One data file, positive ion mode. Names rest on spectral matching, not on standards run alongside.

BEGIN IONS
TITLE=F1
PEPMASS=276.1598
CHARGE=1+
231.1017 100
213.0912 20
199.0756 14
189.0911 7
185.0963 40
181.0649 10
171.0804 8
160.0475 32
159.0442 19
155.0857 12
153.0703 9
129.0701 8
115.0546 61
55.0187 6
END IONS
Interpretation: The ion is C16H22NO3+. (p = 0.99). Elutes at 0.2 min.
Fragment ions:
- 231.1017 C14H15O3+
- 213.0912 C14H13O2+
- 199.0756 C13H11O2+
- 189.0911 C12H13O2+
- 185.0963 C13H13O+
- 181.0649 C13H9O+
- 171.0804 C12H11O+
- 159.0442 C10H7O2+
- 155.0857 C12H11+
- 129.0701 C10H9+
- 115.0546 C9H7+
- 55.0187 C3H3O+

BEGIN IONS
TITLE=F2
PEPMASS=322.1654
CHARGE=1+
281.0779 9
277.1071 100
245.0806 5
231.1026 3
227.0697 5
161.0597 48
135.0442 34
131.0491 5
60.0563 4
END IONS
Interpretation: The ion is C17H24NO5+. (p = 0.99). Elutes at 0.2 min.
Fragment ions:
- 277.1071 C15H17O5+
- 245.0806 C14H13O4+
- 227.0697 C14H11O3+
- 161.0597 C10H9O2+
- 135.0442 C8H7O2+
- 131.0491 C9H7O+

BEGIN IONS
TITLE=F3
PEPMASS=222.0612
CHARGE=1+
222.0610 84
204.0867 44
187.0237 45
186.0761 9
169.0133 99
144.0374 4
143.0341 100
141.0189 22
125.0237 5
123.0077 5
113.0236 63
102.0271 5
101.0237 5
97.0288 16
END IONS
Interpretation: C7H12NO7+; most likely C7H8O7 as [M+NH4]+. No structure assigned. (p = 0.94). Elutes at 1.1 min.
Fragment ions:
- 222.0610 C7H12NO7+ (precursor)
- 187.0237 C7H7O6+
- 169.0133 C7H5O5+
- 143.0341 C6H7O4+
- 141.0189 C6H5O4+
- 125.0237 C6H5O3+
- 113.0236 C5H5O3+
- 101.0237 C4H5O3+
- 97.0288 C5H5O2+

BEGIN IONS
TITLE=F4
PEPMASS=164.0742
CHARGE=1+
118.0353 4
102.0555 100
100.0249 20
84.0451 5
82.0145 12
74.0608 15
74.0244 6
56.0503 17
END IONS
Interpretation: S-methylmethionine, C6H14NO2S, [M]+, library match (level 2). SMILES C[S+](C)CCC(N)C(=O)O. Elutes at 0.7 min.
Fragment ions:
- 102.0555 C4H8NO2+ (*CCC(N)C(=O)O)
- 84.0451 C4H6NO+
- 74.0608 C3H8NO+
- 74.0244 C2H4NO2+
- 56.0503 C3H6N+

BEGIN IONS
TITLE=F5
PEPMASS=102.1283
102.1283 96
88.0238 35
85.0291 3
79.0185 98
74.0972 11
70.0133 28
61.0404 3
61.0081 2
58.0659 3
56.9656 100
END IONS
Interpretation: Unknown. Elutes at 0.6 min.

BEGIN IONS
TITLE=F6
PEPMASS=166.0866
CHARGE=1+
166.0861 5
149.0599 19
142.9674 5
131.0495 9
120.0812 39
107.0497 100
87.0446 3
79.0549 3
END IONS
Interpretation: C9H12NO2+; most likely C9H11NO2 as [M+H]+. No structure assigned. (p = 0.87). Elutes at 1.7 min.
Fragment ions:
- 166.0861 C9H12NO2+ (precursor)
- 149.0599 C9H9O2+
- 131.0495 C9H7O+
- 120.0812 C8H10N+
- 107.0497 C7H7O+

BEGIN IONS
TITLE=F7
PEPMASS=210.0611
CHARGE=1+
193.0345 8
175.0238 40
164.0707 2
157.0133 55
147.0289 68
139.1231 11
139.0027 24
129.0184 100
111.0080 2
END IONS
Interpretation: Putatively Citric acid (C6H8O7, [M+NH4]+): C(C(=O)O)C(O)(CC(=O)O)C(=O)O. Elutes at 1.1 min.
Fragment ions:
- 193.0345 C6H9O7+
- 175.0238 C6H7O6+
- 157.0133 C6H5O5+
- 147.0289 C5H7O5+
- 129.0184 C5H5O4+
- 111.0080 C5H3O3+

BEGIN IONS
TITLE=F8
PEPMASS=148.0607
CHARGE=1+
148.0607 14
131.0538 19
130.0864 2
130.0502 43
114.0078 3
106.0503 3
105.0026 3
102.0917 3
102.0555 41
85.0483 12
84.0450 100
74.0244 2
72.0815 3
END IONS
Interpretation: glutamic acid, C5H9NO4, [M+H]+, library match (level 2). SMILES NC(CCC(=O)O)C(=O)O. Elutes at 1.0 min.
Fragment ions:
- 148.0607 C5H10NO4+ (precursor)
- 130.0502 C5H8NO3+
- 102.0555 C4H8NO2+
- 84.0450 C4H6NO+

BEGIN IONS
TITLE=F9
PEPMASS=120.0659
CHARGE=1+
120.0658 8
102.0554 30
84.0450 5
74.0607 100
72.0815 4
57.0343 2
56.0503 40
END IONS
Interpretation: C4H10NO3+; most likely C4H9NO3 as [M+H]+. No structure assigned. Likely class: Carboxylic acids and derivatives. (p = 1.00). Elutes at 0.8 min.
Fragment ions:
- 120.0658 C4H10NO3+ (precursor)
- 102.0554 C4H8NO2+
- 84.0450 C4H6NO+
- 74.0607 C3H8NO+
- 56.0503 C3H6N+
Chance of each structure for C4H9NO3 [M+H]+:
- threonine, CC(O)C(N)C(=O)O (16%)
- other (84%)

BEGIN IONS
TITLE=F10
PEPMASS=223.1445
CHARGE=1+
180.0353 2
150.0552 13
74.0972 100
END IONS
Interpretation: The ion is C12H19N2O2+. (p = 0.96). Elutes at 1.5 min.
Fragment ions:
- 150.0552 C8H8NO2+
- 74.0972 C4H12N+

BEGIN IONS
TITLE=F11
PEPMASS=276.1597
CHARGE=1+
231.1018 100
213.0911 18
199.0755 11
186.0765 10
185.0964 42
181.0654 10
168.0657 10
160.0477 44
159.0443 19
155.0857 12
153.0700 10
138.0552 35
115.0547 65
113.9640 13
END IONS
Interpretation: The ion is C16H22NO3+. (p = 0.99). Elutes at 1.2 min.
Fragment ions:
- 231.1018 C14H15O3+
- 213.0911 C14H13O2+
- 199.0755 C13H11O2+
- 185.0964 C13H13O+
- 181.0654 C13H9O+
- 168.0657 C8H10NO3+
- 159.0443 C10H7O2+
- 155.0857 C12H11+
- 138.0552 C7H8NO2+
- 115.0547 C9H7+

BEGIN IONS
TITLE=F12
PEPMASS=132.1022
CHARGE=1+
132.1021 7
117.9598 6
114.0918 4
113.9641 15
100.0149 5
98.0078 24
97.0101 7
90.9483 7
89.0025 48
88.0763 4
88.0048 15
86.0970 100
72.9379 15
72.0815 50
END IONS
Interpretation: C6H14NO2+; most likely C6H13NO2 as [M+H]+. No structure assigned. (p = 0.93). Elutes at 1.4 min.
Fragment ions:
- 132.1021 C6H14NO2+ (precursor)
- 88.0763 C4H10NO+
- 86.0970 C5H12N+
- 72.0815 C4H10N+
Chance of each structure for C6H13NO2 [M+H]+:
- Leucine, CC(C)CC(N)C(=O)O (12%)
- Isoleucine, CCC(C)C(N)C(=O)O (6%)
- Norleucine, CCCCC(N)C(=O)O (4%)
- other (78%)

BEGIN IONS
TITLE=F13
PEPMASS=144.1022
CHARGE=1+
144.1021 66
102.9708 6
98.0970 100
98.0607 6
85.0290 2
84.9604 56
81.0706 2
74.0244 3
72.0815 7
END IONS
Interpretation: The ion is C7H14NO2+. (p = 1.00). Elutes at 1.3 min.
Fragment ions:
- 144.1021 C7H14NO2+ (precursor)
- 98.0970 C6H12N+
- 98.0607 C5H8NO+
- 72.0815 C4H10N+

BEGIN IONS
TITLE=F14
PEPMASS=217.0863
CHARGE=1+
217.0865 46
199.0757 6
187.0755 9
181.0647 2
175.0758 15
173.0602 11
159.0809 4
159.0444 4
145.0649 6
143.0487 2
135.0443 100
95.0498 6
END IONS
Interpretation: The ion is C13H13O3+. Likely class: Benzodioxoles. (p = 1.00). Elutes at 0.2 min.
Fragment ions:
- 217.0865 C13H13O3+ (precursor)
- 199.0757 C13H11O2+
- 187.0755 C12H11O2+
- 175.0758 C11H11O2+
- 173.0602 C11H9O2+
- 159.0444 C10H7O2+
- 145.0649 C10H9O+
- 135.0443 C8H7O2+
- 95.0498 C6H7O+

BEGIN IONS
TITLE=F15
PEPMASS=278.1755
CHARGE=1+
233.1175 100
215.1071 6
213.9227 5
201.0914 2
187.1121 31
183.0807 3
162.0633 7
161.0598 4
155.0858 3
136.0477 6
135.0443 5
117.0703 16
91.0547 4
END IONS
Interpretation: The ion is C16H24NO3+. (p = 0.99). Elutes at 0.2 min.
Fragment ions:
- 233.1175 C14H17O3+
- 215.1071 C14H15O2+
- 187.1121 C13H15O+
- 135.0443 C8H7O2+
- 117.0703 C9H9+

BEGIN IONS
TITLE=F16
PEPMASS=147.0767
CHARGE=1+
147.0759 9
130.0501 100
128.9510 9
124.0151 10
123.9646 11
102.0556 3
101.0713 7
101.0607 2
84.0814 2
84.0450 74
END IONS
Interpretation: Level 2: Glutamine | C5H10N2O3 | [M+H]+ | N=C(O)CCC(N)C(=O)O. Elutes at 1.4 min.
Fragment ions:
- 147.0759 C5H11N2O3+ (precursor)
- 130.0501 C5H8NO3+
- 102.0556 C4H8NO2+
- 101.0713 C4H9N2O+
- 84.0450 C4H6NO+

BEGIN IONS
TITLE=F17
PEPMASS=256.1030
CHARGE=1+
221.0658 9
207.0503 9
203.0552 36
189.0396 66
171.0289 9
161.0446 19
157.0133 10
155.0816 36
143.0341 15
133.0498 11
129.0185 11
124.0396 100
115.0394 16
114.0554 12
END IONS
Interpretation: The ion is C8H18NO8+. (p = 1.00). Elutes at 0.9 min.
Fragment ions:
- 221.0658 C8H13O7+
- 207.0503 C7H11O7+
- 203.0552 C8H11O6+
- 189.0396 C7H9O6+
- 171.0289 C7H7O5+
- 161.0446 C6H9O5+
- 157.0133 C6H5O5+
- 143.0341 C6H7O4+
- 133.0498 C5H9O4+
- 129.0185 C5H5O4+
- 115.0394 C5H7O3+

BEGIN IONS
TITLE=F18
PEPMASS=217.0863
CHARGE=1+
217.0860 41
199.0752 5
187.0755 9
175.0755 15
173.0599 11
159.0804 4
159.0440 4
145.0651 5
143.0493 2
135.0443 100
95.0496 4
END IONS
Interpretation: The ion is C13H13O3+. (p = 1.00). Elutes at 0.5 min.
Fragment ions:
- 217.0860 C13H13O3+ (precursor)
- 199.0752 C13H11O2+
- 187.0755 C12H11O2+
- 175.0755 C11H11O2+
- 173.0599 C11H9O2+
- 159.0804 C11H11O+
- 145.0651 C10H9O+
- 135.0443 C8H7O2+

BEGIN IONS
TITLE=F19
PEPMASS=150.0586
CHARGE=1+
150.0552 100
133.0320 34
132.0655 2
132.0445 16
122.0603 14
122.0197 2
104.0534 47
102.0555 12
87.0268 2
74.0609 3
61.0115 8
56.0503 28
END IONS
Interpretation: [M+H]+, C5H11NO2S, CSCCC(N)C(=O)O, Methionine [level 2]. Elutes at 1.1 min.
Fragment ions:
- 133.0320 C5H9O2S+
- 104.0534 C4H10NS+
- 102.0555 C4H8NO2+
- 87.0268 C4H7S+
- 74.0609 C3H8NO+
- 61.0115 C2H5S+
- 56.0503 C3H6N+

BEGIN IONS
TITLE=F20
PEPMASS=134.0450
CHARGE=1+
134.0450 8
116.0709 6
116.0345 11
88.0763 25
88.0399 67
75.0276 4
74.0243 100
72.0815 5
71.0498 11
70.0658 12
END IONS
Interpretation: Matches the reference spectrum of Aspartic acid. Formula C4H7NO4, ion [M+H]+, structure NC(CC(=O)O)C(=O)O. Elutes at 0.8 min.
Fragment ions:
- 134.0450 C4H8NO4+ (precursor)
- 116.0345 C4H6NO3+
- 88.0399 C3H6NO2+
- 74.0243 C2H4NO2+

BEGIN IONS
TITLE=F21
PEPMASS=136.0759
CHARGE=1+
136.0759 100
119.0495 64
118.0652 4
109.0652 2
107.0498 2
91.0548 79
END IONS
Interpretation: The ion is C8H10NO+. May be an in-source fragment. (p = 1.00). Elutes at 1.2 min.
Fragment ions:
- 136.0759 C8H10NO+ (precursor)
- 119.0495 C8H7O+
- 118.0652 C8H8N+
- 91.0548 C7H7+

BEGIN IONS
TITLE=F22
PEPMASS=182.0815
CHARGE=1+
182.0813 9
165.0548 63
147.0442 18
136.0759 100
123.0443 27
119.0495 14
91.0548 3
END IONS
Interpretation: Neutral formula C9H11NO3 ([M+H]+); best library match Tyrosine, SMILES NC(Cc1ccc(O)cc1)C(=O)O. Elutes at 1.1 min.
Fragment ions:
- 182.0813 C9H12NO3+ (precursor)
- 165.0548 C9H9O3+
- 147.0442 C9H7O2+
- 136.0759 C8H10NO+
- 123.0443 C7H7O2+
- 119.0495 C8H7O+
- 91.0548 C7H7+

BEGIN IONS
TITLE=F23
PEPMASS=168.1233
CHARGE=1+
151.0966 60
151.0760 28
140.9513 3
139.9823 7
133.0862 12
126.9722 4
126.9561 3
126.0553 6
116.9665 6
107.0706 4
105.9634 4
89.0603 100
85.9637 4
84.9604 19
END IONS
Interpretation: C6H18NO4+; most likely C6H14O4 as [M+NH4]+. No structure assigned. (p = 0.99). Elutes at 1.4 min.
Fragment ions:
- 151.0966 C6H15O4+
- 133.0862 C6H13O3+
- 107.0706 C4H11O3+
- 89.0603 C4H9O2+
Chance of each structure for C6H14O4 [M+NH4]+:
- Triethylene glycol, OCCOCCOCCO (47%)
- other (53%)

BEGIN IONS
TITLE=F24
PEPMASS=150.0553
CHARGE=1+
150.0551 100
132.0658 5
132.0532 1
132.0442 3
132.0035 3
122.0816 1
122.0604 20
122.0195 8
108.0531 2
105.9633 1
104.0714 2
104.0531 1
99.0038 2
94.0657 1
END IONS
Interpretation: The ion is C8H8NO2+. (p = 1.00). Elutes at 1.8 min.
Fragment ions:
- 150.0551 C8H8NO2+ (precursor)
- 132.0442 C8H6NO+
- 122.0604 C7H8NO+
- 94.0657 C6H8N+
Chance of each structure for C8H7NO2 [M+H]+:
- 3H-indole-2,3-diol, OC1=Nc2ccccc2C1O (30%)
- 2-oxo-N-phenylacetamide, O=CC(=O)Nc1ccccc1 (4%)
- other (66%)

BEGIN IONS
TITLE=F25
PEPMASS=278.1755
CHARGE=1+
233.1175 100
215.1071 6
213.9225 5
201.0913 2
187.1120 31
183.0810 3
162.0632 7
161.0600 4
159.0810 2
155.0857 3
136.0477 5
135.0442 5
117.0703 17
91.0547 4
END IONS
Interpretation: The ion is C16H24NO3+. (p = 0.99). Elutes at 0.6 min.
Fragment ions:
- 233.1175 C14H17O3+
- 215.1071 C14H15O2+
- 187.1120 C13H15O+
- 135.0442 C8H7O2+
- 117.0703 C9H9+

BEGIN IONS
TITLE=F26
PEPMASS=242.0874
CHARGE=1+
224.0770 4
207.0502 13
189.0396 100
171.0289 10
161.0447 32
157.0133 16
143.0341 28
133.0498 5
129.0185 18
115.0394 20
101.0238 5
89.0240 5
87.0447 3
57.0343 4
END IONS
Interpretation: C7H16NO8+; most likely C7H12O8 as [M+NH4]+. No structure assigned. (p = 1.00). Elutes at 1.0 min.
Fragment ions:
- 207.0502 C7H11O7+
- 189.0396 C7H9O6+
- 171.0289 C7H7O5+
- 161.0447 C6H9O5+
- 157.0133 C6H5O5+
- 143.0341 C6H7O4+
- 133.0498 C5H9O4+
- 129.0185 C5H5O4+
- 115.0394 C5H7O3+
- 101.0238 C4H5O3+
- 89.0240 C3H5O3+
Chance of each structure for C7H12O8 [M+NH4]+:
- 2,3,5-trihydroxy-4-methoxyhexanedioic acid, COC(C(O)C(=O)O)C(O)C(O)C(=O)O (7%)
- 3,4,5,6-tetrahydroxy-4-methoxyoxane-2-carboxylic acid, COC1(O)C(O)C(O)OC(C(=O)O)C1O (4%)
- 3,4,5,6-tetrahydroxy-3-methoxyoxane-2-carboxylic acid, COC1(O)C(C(=O)O)OC(O)C(O)C1O (4%)
- 2,3,4-trihydroxy-5-methoxyhexanedioic acid, COC(C(=O)O)C(O)C(O)C(O)C(=O)O (in silico) (3%)
- other (82%)

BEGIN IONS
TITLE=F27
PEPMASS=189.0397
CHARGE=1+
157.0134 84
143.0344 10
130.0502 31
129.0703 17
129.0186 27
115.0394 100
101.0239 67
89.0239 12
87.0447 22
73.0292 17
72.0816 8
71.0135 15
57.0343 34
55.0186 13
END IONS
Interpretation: The ion is C7H9O6+. (p = 1.00). Elutes at 0.9 min.
Fragment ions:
- 157.0134 C6H5O5+
- 143.0344 C6H7O4+
- 129.0186 C5H5O4+
- 115.0394 C5H7O3+
- 101.0239 C4H5O3+
- 89.0239 C3H5O3+
- 87.0447 C4H7O2+
- 73.0292 C3H5O2+
- 71.0135 C3H3O2+
- 57.0343 C3H5O+
- 55.0186 C3H3O+

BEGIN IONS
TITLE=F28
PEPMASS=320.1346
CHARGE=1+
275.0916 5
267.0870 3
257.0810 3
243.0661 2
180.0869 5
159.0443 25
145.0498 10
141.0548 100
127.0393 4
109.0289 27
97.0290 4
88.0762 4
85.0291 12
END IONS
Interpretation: The ion is C13H22NO8+. (p = 1.00). Elutes at 1.7 min.
Fragment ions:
- 180.0869 C6H14NO5+
- 159.0443 C10H7O2+
- 145.0498 C6H9O4+
- 141.0548 C7H9O3+
- 127.0393 C6H7O3+
- 109.0289 C6H5O2+
- 85.0291 C4H5O2+

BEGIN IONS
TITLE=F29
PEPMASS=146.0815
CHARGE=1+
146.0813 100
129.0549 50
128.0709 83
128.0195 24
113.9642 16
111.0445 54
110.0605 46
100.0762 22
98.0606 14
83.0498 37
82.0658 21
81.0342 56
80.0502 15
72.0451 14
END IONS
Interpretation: The ion is C6H12NO3+. (p = 1.00). Elutes at 1.0 min.
Fragment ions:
- 146.0813 C6H12NO3+ (precursor)
- 129.0549 C6H9O3+
- 128.0709 C6H10NO2+
- 111.0445 C6H7O2+
- 110.0605 C6H8NO+
- 100.0762 C5H10NO+
- 98.0606 C5H8NO+
- 83.0498 C5H7O+
- 82.0658 C5H8N+
- 81.0342 C5H5O+
- 80.0502 C5H6N+
- 72.0451 C3H6NO+

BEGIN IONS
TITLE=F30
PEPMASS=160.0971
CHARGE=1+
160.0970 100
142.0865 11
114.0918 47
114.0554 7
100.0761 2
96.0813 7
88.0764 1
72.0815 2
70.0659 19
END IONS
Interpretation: C7H14NO3+; most likely C7H13NO3 as [M+H]+. No structure assigned. (p = 0.97). Elutes at 0.9 min.
Fragment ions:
- 160.0970 C7H14NO3+ (precursor)
- 142.0865 C7H12NO2+
- 114.0918 C6H12NO+
- 114.0554 C5H8NO2+
- 96.0813 C6H10N+
- 70.0659 C4H8N+
Chance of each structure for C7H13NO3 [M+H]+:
- Medicanine, O=C(O)C1CCN1CCCO (49%)
- 1-(2-hydroxyethyl)pyrrolidine-2-carboxylic acid, O=C(O)C1CCCN1CCO (6%)
- other (45%)

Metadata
Sample origin: Piper auritum
Instrument: Q Exactive
Sample metadata: material: leaf
Project: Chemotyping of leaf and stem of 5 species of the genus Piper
Keywords: piper
